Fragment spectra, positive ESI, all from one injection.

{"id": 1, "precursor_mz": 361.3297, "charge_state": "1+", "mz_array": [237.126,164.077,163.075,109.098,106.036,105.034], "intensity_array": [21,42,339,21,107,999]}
Level 4: C21H44O4 | [M+H]+. Observed at 8.9 min.

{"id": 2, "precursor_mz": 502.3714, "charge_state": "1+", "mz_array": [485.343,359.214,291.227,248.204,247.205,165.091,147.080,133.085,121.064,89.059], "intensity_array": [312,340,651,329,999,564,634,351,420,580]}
Ion C27H52NO7+, likely [M+NH4]+ of C27H48O7; structure open. Estimated probability 0.92. Observed at 7.4 min.
Peak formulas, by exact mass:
  121.064 C8H9O+
  147.080 C10H11O+
  165.091 C10H13O2+
  247.205 C17H27O+
  485.343 C27H49O7+ loss of NH3
Candidates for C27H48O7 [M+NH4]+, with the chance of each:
  CCCCCCC(C)(C)c1ccc(OCCOCCOCCOCCOCCOCCO)cc1 0.24
  CCCCCCCCCc1ccc(OCCOCCOCCOCCOCCOCCO)cc1 0.22
  CCCCCCCCCc1ccccc1OCCOCCOCCOCCOCCOCCO 0.04
  not listed 0.50

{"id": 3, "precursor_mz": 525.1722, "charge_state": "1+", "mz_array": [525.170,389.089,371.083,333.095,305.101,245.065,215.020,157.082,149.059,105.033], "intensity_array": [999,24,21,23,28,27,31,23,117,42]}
Ion C26H30NaO10+, likely [M+Na]+ of C26H30O10; structure open. Another ion of the same compound would help confirm this. Estimated probability 0.90. Observed at 6.5 min.
Peak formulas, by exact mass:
  105.033 C7H5O+
  149.059 C9H9O2+
  245.065 C10H13O7+
  305.101 C16H17O6+
  333.095 C17H17O7+ loss of C9H13NaO3
  525.170 C26H30NaO10+ precursor

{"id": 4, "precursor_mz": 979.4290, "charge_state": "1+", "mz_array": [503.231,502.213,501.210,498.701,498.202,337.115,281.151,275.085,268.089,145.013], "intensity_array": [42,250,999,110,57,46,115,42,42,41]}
Ion formula C50H68NaO18+; adduct and structure open. Another ion of the same compound would help confirm this. Estimated probability 0.91. Observed at 4.0 min.
Peak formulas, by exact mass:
  145.013 C5H5O5+
  281.151 C17H22NaO2+

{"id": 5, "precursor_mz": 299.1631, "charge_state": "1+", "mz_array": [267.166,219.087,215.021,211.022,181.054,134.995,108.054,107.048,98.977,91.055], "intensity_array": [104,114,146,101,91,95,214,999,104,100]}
Ion formula C19H23O3+; adduct and structure open. Estimated probability 0.99. Observed at 4.0 min.
Peak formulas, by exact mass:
  107.048 C7H7O+ loss of C12H16O2

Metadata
Organism or sample type: Homo sapiens
Acquired on: maXis
Study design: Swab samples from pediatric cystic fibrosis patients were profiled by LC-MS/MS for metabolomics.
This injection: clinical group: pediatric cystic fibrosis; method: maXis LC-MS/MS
Dataset: Pediatric CF samples
